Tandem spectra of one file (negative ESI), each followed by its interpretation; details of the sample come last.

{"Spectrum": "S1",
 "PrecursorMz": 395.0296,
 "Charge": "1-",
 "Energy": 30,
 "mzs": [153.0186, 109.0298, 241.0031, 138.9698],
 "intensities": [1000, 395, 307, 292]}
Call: The ion is C13H15O12S-. Eluted at 1.1 min.

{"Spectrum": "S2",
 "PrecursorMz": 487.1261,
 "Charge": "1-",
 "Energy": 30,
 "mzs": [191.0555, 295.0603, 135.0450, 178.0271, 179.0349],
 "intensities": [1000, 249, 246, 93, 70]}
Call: The ion is C24H23O11-. May be an in-source fragment. Eluted at 3.6 min.

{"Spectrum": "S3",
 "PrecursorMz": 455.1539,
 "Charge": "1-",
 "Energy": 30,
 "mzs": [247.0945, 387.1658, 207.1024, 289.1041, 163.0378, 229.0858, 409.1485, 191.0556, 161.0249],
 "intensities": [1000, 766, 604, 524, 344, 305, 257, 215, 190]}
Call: The ion is C19H28NaO11-. Another ion of the same compound would help confirm this. Eluted at 3.6 min.

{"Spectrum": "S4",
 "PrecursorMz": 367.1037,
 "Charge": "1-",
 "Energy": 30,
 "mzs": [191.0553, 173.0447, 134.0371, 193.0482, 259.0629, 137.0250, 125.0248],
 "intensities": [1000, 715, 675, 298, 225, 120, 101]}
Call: Peaks explained: 191.0553 C7H11O6-, 173.0447 C7H9O5-, 137.0250 C7H5O3-. The ion is C17H19O9-. Eluted at 3.6 min.

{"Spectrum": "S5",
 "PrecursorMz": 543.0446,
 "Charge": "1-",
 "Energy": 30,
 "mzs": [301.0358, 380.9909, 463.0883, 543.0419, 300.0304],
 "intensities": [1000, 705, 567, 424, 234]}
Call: Ion C21H19O15S-, likely [M-H]- of C21H20O15S; structure open. Eluted at 3.7 min.

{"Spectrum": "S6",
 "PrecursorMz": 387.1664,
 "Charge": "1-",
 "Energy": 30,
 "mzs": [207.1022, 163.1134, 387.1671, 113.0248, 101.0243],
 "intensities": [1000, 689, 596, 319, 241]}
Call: Ion C18H27O9-, likely [M-H]- of C18H28O9; structure open. Eluted at 3.7 min.
Candidates for C18H28O9 [M-H]-, with the chance of each: 12:4+3O fatty acyl hexoside, O=C(O)CC1CCC(=O)C1CC=CCCOC1OC(CO)C(O)C(O)C1O (7%); beta-Glucopyranosyl-11-hydroxyjasmonic acid, CC(C=CCC1C(=O)CCC1CC(=O)O)OC1OC(CO)C(O)C(O)C1O (5%); CC=CC(CC1C(=O)CCC1CC(=O)O)OC1OC(CO)C(O)C(O)C1O (4%); other (84%)

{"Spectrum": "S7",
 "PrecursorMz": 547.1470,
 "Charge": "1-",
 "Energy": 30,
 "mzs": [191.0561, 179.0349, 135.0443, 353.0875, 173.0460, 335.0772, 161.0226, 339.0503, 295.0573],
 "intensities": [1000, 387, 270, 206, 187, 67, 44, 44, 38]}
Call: Ion C26H27O13-, likely [M-H]- of C26H28O13; structure open. Eluted at 3.7 min.
Candidates for C26H28O13 [M-H]-, with the chance of each: COC(CC(=O)OC1(C(=O)O)CC(O)C(O)C(OC(=O)C=Cc2ccc(O)c(O)c2)C1)c1ccc(O)c(O)c1 (27%); COC(CC(=O)OC1CC(OC(=O)C=Cc2ccc(O)c(O)c2)(C(=O)O)CC(O)C1O)c1ccc(O)c(O)c1 (15%); other (58%)

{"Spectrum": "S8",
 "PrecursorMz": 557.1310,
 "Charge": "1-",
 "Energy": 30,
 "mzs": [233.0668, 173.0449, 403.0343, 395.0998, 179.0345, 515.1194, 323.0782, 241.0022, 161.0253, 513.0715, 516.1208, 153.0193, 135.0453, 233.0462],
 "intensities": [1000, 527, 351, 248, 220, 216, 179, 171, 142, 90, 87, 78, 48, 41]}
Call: Ion C27H25O13-, likely [M-H]- of C27H26O13; structure open. Eluted at 3.8 min.
Candidates for C27H26O13 [M-H]-, with the chance of each: CC(=O)OC1CC(O)(C(=O)O)CC(OC(=O)C=Cc2ccc(O)c(O)c2)C1OC(=O)C=Cc1ccc(O)c(O)c1 (in silico) (6%); CC(=O)OC1C(OC(=O)C=Cc2ccc(O)c(O)c2)CC(O)(C(=O)O)CC1OC(=O)C=Cc1ccc(O)c(O)c1 (in silico) (5%); other (89%)

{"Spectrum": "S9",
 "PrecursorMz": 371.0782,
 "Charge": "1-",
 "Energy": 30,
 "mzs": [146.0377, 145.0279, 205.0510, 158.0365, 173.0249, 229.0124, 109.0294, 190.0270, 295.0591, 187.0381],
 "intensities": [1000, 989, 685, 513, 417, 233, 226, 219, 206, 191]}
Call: Ion C19H15O8-, likely [M-H]- of C19H16O8; structure open. Eluted at 3.9 min.
Candidates for C19H16O8 [M-H]-, with the chance of each: COC(=O)C1OC(=O)C(=Cc2ccc(O)c(O)c2)C1c1ccc(O)c(O)c1 (7%); COC(=O)C1C(=Cc2ccc(O)c(O)c2)C(=O)OC1c1ccc(O)c(O)c1 (in silico) (7%); other (86%)

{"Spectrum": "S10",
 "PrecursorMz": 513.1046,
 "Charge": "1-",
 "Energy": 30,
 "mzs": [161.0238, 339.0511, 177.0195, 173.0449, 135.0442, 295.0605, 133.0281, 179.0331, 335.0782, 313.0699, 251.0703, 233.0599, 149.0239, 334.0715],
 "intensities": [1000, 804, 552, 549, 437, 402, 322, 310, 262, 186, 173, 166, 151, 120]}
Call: Fragments: 339.0511 C18H11O7-, 295.0605 C17H11O5-, 177.0195 C9H5O4-, 173.0449 C7H9O5-, 161.0238 C9H5O3-, 135.0442 C8H7O2-. Ion C25H21O12-, likely [M-H]- of C25H22O12; structure open. Eluted at 4.0 min.

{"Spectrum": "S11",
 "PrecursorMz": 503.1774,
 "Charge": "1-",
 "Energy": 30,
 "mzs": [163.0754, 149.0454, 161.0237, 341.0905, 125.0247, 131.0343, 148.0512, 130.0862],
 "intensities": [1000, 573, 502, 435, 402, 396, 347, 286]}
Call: The ion is C22H31O13-. Eluted at 4.0 min.
Candidates for C21H30O11 [M+HCOO]-, with the chance of each: Gein, C=CCc1ccc(OC2OC(COC3OCC(O)C(O)C3O)C(O)C(O)C2O)c(OC)c1 (23%); 2-Methoxy-4-allylphenyl 6-O-apio-furanosyl-glucopyranoside, C=CCc1ccc(OC2OC(COC3OCC(O)(CO)C3O)C(O)C(O)C2O)c(OC)c1 (5%); other (72%)

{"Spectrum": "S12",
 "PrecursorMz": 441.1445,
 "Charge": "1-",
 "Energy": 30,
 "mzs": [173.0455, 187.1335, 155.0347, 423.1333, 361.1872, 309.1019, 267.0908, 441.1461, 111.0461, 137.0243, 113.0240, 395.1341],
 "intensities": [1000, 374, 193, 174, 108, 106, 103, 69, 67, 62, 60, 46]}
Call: Fragments: 187.1335 C10H19O3-, 173.0455 C7H9O5-, 155.0347 C7H7O4-. Ion C17H29O11S-, likely [M-H]- of C17H30O11S; structure open. Eluted at 4.0 min.

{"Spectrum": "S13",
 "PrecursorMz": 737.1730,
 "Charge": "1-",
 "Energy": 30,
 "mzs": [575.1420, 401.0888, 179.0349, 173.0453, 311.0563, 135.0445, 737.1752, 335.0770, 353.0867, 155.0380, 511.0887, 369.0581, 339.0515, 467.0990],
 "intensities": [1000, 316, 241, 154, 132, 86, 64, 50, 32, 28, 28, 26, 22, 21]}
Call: Ion C36H33O17-, likely [M-H]- of C36H34O17; structure open. Eluted at 4.0 min.

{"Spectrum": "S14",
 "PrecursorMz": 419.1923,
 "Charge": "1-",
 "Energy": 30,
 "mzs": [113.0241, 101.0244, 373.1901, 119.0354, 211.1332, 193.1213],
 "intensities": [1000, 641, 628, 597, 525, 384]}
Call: The ion is C19H31O10-. Eluted at 4.1 min.

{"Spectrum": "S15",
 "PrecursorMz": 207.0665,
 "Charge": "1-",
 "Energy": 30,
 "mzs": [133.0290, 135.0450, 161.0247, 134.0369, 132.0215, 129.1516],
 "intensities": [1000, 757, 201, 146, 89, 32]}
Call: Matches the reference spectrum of Ethyl caffeate. Formula C11H12O4, ion [M-H]-, structure C(=CC(=O)OCC)c1ccc(O)c(O)c1. A positional isomer or stereoisomer could give the same spectrum. Eluted at 4.1 min.

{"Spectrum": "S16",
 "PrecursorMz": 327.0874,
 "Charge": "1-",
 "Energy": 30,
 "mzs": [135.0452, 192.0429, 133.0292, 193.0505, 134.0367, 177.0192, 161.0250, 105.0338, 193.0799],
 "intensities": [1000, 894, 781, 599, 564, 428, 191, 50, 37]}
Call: Ion C18H15O6-, likely [M-H]- of C18H16O6; structure open. Eluted at 4.2 min.
Candidates for C18H16O6 [M-H]-, with the chance of each: COC(=O)C=Cc1ccc2c(c1)OCC(c1ccc(O)c(O)c1)O2 (in silico) (13%); COC(=O)C=Cc1cc(O)c2c(c1)CC(c1ccc(O)c(O)c1)O2 (12%); other (75%)

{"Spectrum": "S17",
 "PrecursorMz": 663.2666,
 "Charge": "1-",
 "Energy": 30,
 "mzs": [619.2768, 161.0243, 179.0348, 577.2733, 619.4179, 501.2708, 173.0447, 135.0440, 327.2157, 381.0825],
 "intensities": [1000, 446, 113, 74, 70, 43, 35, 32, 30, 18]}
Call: Ion C33H43O14-, likely [M-H]- of C33H44O14; structure open. Eluted at 4.4 min.

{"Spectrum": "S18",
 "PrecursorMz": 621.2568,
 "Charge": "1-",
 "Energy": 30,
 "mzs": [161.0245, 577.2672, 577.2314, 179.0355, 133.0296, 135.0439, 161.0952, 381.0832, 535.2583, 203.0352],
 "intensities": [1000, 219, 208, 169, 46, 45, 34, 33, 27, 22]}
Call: Assigned ions: 577.2672 C30H41O11-, 577.2314 C29H37O12-, 179.0355 C9H7O4-, 161.0245 C9H5O3-, 133.0296 C8H5O2-. The ion is C31H41O13-. Eluted at 4.4 min.

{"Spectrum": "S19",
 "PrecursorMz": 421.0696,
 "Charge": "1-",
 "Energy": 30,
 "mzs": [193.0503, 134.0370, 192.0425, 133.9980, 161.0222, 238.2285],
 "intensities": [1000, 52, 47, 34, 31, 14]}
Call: The ion is C20H18ClO8-. Another ion of the same compound would help confirm this. Eluted at 4.5 min.

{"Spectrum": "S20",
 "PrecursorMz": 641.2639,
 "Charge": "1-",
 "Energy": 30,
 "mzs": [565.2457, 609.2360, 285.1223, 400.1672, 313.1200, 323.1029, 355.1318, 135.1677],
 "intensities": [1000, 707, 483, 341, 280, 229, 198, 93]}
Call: Main product ions: 609.2360 C34H33N4O7-, 565.2457 C33H33N4O5-, 400.1672 C24H22N3O3-, 323.1029 C18H15N2O4-, 313.1200 C17H17N2O4-, 285.1223 C16H17N2O3-. Ion C35H37N4O8-, likely [M-H]- of C35H38N4O8; structure open. Eluted at 4.8 min.
Candidates for C35H38N4O8 [M-H]-, with the chance of each: Ep-PxB-6, C=CC1=C(C)C(=Cc2[nH]c(C3c4[nH]c(Cc5[nH]c(C=O)c(C)c5CCO)c(C)c4C(=O)C3C(=O)OC)c(CCC(=O)O)c2C)NC1=O (30%); C=CC1=C(C)C(Cc2[nH]c(C3c4[nH]c(Cc5[nH]c(C=O)c(C=O)c5CC)c(C)c4C(=O)C3C(=O)OC)c(CCC(=O)O)c2C)NC1=O (in silico) (4%); other (66%)

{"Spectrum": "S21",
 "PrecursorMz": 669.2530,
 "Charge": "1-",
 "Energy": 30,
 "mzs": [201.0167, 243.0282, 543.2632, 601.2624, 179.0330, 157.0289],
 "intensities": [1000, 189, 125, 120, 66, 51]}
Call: Ion C33H42NaO13-, likely [M+Na-2H]- of C33H44O13; structure open. Another ion of the same compound would help confirm this. Eluted at 4.8 min.

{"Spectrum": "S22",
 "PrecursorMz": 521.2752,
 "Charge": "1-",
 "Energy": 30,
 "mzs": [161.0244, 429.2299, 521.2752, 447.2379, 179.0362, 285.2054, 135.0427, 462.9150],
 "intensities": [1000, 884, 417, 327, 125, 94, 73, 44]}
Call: The ion is C28H41O9-. Eluted at 5.2 min.

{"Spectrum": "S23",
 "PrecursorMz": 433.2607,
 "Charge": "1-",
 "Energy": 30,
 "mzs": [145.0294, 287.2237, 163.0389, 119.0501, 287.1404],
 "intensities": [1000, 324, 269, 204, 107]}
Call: Fragment formulas: 287.2237 C16H31O4-, 163.0389 C9H7O3-, 145.0294 C9H5O2-, 119.0501 C8H7O-. The ion is C25H37O6-. Eluted at 5.8 min.

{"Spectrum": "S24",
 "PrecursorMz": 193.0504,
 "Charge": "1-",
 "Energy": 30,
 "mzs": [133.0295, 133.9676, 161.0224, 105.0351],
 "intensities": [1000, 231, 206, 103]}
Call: Fragments: 133.0295 C8H5O2-, 105.0351 C7H5O-. The ion is C10H9O4-. Eluted at 6.0 min.

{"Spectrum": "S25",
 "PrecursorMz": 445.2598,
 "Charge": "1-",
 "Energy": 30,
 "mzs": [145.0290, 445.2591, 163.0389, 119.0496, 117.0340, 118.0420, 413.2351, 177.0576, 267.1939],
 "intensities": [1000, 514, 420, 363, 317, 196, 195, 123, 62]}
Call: Assigned ions: 163.0389 C9H7O3-, 145.0290 C9H5O2-, 119.0496 C8H7O-. Ion C26H37O6-, likely [M-H]- of C26H38O6; structure open. Eluted at 6.4 min.

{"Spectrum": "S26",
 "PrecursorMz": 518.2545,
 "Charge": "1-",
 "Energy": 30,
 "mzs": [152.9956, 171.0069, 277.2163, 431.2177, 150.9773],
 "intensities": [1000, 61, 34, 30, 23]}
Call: The ion is C24H41NO9P-. Eluted at 6.5 min.

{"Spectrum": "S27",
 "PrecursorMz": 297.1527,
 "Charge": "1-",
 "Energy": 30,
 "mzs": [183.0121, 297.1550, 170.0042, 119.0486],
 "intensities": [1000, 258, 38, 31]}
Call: Ion C16H25O3S-, likely [M-H]- of C16H26O3S; structure open. Likely class: Benzene and substituted derivatives. Eluted at 6.6 min.

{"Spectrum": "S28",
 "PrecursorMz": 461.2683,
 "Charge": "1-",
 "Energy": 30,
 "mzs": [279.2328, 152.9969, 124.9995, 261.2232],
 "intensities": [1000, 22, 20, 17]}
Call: Ion C23H42O7P-, likely [M-H]- of C23H43O7P; structure open. Eluted at 8.0 min.
Candidates for C23H43O7P [M-H]-, with the chance of each: CCCCCC=CCC=CCCCCCCCC(=O)OCC(O)COP(=O)(O)OCC (50%); CCCCCC=CCC=CCCCCCCCC(=O)OC(CO)COP(=O)(O)OCC (in silico) (4%); other (46%)

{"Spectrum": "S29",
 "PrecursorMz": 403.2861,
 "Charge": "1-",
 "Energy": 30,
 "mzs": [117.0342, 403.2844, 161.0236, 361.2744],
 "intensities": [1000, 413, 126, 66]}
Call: Fragments: 361.2744 C23H37O3-, 161.0236 C9H5O3-, 117.0342 C8H5O-. Ion C25H39O4-, likely [M-H]- of C25H40O4; structure open. Eluted at 8.2 min.
Candidates for C25H40O4 [M-H]-, with the chance of each: bis(2-ethylhexyl) 2-phenylpropanedioate, CCCCC(CC)COC(=O)C(C(=O)OCC(CC)CCCC)c1ccccc1 (12%); hexadecyl 3-(3,5-dihydroxyphenyl)prop-2-enoate, CCCCCCCCCCCCCCCCOC(=O)C=Cc1cc(O)cc(O)c1 (10%); other (78%)

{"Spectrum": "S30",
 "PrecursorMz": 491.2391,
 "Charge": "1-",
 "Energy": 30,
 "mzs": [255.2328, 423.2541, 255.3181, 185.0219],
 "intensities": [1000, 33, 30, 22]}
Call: The ion is C21H41NaO9P-. Another ion of the same compound would help confirm this. Eluted at 8.4 min.

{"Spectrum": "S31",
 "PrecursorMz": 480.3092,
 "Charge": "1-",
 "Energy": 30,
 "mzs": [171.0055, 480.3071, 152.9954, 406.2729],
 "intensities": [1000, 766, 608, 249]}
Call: The ion is C23H47NO7P-. Likely class: Glycerophospholipids. Eluted at 8.7 min.

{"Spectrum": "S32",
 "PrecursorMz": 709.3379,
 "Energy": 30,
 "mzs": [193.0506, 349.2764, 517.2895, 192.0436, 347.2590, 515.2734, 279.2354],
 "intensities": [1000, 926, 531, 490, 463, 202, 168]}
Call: Unassigned. Eluted at 9.0 min.

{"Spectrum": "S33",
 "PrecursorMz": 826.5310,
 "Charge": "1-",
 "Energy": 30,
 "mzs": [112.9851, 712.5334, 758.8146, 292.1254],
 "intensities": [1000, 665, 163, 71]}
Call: The ion is C42H77NNaO13-. Another ion of the same compound would help confirm this. Eluted at 10.5 min.

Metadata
Species: Ipomoea batatas
MS platform: Shimadzu LCMS-9030
Preparation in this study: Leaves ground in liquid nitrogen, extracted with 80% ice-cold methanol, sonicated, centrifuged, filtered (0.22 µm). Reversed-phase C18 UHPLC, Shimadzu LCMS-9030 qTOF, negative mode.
Sample metadata: method: reversed-phase C18, negative mode, Shimadzu LCMS-9030 qTOF; material: leaves; strain: Jane; extract: 80% methanol; sample source: leaves Biological Replication
Data set: Metabolomic profiles of sweet potato (Ipomoea batatas) cultivars: Insights into biochemical differences
Repository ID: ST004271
